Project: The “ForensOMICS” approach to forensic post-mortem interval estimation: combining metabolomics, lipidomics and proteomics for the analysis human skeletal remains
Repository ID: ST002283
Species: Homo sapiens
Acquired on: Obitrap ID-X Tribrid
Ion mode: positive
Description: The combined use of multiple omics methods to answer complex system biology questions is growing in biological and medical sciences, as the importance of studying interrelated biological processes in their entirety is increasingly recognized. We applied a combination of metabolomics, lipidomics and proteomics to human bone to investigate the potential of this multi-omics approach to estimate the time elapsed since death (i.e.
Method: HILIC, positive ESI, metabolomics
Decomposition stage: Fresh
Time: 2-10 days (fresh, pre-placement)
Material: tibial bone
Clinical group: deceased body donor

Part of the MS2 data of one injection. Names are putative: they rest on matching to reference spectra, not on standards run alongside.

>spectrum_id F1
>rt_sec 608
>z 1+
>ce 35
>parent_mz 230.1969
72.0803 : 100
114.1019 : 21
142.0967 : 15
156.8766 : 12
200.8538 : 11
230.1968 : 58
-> C10H24N5O+; most likely C10H23N5O as [M+H]+. No structure assigned. Likely class: Carboxylic acids and derivatives. (p = 0.98).
Candidates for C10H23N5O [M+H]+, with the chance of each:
- 15% CC(C)C(N)C(=O)NCCCCNC(=N)N (in silico)
- 4% CC(C)C(NC(=O)C(N)CCCN)C(=N)N
- 3% N=C(NCCCCN)NCCCCNC=O (in silico)
- 78% other

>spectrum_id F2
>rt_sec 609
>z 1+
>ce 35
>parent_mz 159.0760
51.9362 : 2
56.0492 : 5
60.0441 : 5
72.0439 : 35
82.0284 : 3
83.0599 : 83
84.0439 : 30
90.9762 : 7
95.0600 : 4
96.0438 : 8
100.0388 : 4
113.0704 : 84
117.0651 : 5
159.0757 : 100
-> [M+H]+ of 5-hydroxyectoine (C6H10N2O3); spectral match. N1=C(C)NCC(O)C1C(=O)O

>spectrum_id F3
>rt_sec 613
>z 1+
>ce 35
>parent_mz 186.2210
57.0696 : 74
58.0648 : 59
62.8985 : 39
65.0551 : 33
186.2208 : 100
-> The ion is C12H28N+. Likely class: Organonitrogen compounds. (p = 1.00)

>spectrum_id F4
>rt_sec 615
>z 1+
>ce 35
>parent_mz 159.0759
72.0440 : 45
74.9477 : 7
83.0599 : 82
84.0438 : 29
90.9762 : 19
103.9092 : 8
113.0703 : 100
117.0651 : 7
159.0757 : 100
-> [M+H]+ of C6H10N2O3. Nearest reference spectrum 5-hydroxyectoine, OC1CNC(C)=NC1C(=O)O; the fit is partial, so an isomer is as likely.

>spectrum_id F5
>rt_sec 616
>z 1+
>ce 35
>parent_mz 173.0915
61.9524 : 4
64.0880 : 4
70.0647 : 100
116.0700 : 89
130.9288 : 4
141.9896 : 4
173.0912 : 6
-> The ion is C7H13N2O3+. Likely class: Carboxylic acids and derivatives. May be an in-source fragment. (p = 1.00)

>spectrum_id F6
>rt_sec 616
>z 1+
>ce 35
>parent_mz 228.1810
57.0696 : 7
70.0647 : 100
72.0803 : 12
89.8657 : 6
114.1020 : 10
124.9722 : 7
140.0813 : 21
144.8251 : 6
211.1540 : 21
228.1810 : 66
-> C10H22N5O+; most likely C10H21N5O as [M+H]+. No structure assigned. Likely class: Carboxylic acids and derivatives. (p = 0.97).
Candidates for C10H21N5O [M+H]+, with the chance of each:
- 16% N=C(N)NCCCCNC(=O)C1CCCN1 (in silico)
- 84% other

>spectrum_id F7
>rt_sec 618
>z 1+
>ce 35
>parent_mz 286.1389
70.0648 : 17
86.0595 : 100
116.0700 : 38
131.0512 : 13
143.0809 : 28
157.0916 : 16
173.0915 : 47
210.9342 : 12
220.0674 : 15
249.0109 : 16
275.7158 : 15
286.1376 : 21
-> C12H20N3O5+; most likely C12H19N3O5 as [M+H]+. No structure assigned. Likely class: Carboxylic acids and derivatives. (p = 0.95).
Candidates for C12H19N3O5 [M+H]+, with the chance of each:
- 22% O=C(NCC(=O)N1CCCC1C(=O)O)C1CC(O)CN1 (in silico)
- 78% other

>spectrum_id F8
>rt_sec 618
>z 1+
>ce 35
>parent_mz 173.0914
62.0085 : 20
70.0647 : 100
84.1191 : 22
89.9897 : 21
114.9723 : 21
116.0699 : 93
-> The ion is C7H13N2O3+. Likely class: Carboxylic acids and derivatives. May be an in-source fragment. (p = 1.00)

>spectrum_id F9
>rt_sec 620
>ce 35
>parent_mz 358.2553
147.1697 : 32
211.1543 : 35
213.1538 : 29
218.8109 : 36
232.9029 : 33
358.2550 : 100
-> Unassigned.

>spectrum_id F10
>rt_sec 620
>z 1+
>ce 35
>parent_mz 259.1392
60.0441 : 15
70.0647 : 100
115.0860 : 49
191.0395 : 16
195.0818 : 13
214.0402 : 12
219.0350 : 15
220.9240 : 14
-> C10H19N4O4+; most likely C10H18N4O4 as [M+H]+. No structure assigned. Likely class: Polypeptides. (p = 0.97).
Candidates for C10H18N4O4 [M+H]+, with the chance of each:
- 10% NC(=O)C1CCCN1C(=O)CNC(=O)C(N)CO (in silico)
- 4% NCC(=O)NC(CO)C(=O)N1CCCC1C(N)=O (in silico)
- 86% other

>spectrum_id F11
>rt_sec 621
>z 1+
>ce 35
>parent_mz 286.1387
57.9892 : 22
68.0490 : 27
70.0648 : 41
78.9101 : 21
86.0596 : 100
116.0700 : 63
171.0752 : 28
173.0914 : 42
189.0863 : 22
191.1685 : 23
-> C12H20N3O5+; most likely C12H19N3O5 as [M+H]+. No structure assigned. Likely class: Carboxylic acids and derivatives. (p = 0.97).
Candidates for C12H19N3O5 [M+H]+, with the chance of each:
- 22% O=C(NCC(=O)N1CCCC1C(=O)O)C1CC(O)CN1 (in silico)
- 78% other

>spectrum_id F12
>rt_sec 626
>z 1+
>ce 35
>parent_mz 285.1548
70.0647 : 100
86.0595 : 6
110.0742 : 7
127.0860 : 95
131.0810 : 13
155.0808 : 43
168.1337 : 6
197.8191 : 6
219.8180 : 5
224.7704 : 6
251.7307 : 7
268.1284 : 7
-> C12H21N4O4+; most likely C12H20N4O4 as [M+H]+. No structure assigned. (p = 0.99).
Candidates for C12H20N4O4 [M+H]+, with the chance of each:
- 14% NCC(=O)N1CCCC1C(=O)N1CC(O)CC1C(N)=O (in silico)
- 86% other

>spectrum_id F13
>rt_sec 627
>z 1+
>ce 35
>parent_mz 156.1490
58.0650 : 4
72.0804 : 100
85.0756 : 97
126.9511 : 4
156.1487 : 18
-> C8H18N3+; most likely C8H17N3 as [M+H]+. No structure assigned. (p = 0.96)

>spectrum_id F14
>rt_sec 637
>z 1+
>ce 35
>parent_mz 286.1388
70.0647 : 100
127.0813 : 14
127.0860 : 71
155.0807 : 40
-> The ion is C12H20N3O5+. Likely class: Carboxylic acids and derivatives. (p = 0.97).
Candidates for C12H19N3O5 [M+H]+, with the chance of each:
- 48% Glycyl-prolyl-hydroxyproline, NCC(=O)N1CCCC1C(=O)N1CC(O)CC1C(=O)O
- 24% Gly-Pro-Hyp, NCC(=O)N1CCCC1C(=O)N1CCC(O)C1C(=O)O
- 28% other

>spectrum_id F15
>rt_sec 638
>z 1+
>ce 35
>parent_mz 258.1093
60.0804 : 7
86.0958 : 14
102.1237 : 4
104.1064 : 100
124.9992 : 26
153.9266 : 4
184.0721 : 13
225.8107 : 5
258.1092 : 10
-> C8H21NO6P, seen as [M]+. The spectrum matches Glycero-3-phosphocholine, C[N+](C)(C)CCOP(=O)(O)OCC(O)CO (MSI level 2).

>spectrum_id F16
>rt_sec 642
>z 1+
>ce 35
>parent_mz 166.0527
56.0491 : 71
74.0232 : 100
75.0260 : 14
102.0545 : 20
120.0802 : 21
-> C5H11NO3S, seen as [M+H]+. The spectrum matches Methionine sulfoxide, O=S(C)CCC(N)C(=O)O (MSI level 2).

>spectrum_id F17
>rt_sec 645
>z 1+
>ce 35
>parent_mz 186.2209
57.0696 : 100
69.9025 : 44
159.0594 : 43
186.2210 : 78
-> The ion is C12H28N+. (p = 1.00)

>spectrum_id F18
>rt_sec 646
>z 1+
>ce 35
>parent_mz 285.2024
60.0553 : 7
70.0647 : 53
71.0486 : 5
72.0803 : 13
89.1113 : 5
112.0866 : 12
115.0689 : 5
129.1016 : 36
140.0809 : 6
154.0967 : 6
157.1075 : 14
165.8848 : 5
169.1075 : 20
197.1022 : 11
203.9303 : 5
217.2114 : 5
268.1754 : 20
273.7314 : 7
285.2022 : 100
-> C12H25N6O2+; most likely C12H24N6O2 as [M+H]+. No structure assigned. (p = 0.98).
Candidates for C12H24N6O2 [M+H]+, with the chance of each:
- 22% NC(N)=NCCCC(N)C(=O)NCC(=O)N1CCCC1 (in silico)
- 78% other

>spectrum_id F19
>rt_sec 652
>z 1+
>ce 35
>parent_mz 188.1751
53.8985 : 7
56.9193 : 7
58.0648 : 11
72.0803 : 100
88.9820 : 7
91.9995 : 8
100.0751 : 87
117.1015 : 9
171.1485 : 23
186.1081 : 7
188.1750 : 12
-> Level 3: C9H21N3O | [M+H]+ | N1-Acetylspermidine or isomer | CC(=O)NCCCNCCCCN

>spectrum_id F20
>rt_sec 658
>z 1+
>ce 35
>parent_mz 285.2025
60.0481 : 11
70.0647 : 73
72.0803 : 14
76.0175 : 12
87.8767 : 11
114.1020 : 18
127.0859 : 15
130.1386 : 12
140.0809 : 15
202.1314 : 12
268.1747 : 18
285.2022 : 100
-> C12H25N6O2+; most likely C12H24N6O2 as [M+H]+. No structure assigned. (p = 0.95).
Candidates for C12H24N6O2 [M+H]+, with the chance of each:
- 22% N=C(N)NCCCCNC(=O)C1CCCN1C(=O)CN (in silico)
- 78% other

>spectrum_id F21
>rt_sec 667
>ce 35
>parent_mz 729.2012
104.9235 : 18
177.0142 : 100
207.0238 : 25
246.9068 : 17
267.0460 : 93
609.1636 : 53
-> Unassigned.

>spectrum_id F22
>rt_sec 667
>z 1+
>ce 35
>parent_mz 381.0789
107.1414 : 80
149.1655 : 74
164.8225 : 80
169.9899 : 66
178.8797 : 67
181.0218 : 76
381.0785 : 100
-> Not annotated.

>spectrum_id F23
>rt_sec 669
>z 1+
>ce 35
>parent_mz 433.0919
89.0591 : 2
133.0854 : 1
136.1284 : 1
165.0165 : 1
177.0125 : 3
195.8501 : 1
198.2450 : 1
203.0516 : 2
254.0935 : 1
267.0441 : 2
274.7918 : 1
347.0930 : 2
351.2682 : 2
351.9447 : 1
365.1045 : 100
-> Unknown.

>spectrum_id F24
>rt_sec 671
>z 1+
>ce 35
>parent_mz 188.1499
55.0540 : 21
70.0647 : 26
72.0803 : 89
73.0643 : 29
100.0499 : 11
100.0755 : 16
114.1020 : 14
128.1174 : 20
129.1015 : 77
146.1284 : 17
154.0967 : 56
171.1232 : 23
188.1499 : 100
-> C7H18N5O+; most likely C7H17N5O as [M+H]+. No structure assigned. Likely class: Carboxylic acids and derivatives. (p = 0.97).
Candidates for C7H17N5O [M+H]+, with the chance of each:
- 12% N=C(N)NCCCCNC(=O)CN (in silico)
- 10% N=C(N)NCC(=O)NCCCCN (in silico)
- 78% other

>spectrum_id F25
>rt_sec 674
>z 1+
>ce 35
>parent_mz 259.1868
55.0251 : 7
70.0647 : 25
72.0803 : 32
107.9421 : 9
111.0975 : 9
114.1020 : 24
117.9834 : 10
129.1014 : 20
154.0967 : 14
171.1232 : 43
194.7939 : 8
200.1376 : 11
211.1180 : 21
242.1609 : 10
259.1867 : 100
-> C10H23N6O2+; most likely C10H22N6O2 as [M+H]+. No structure assigned. (p = 0.96)
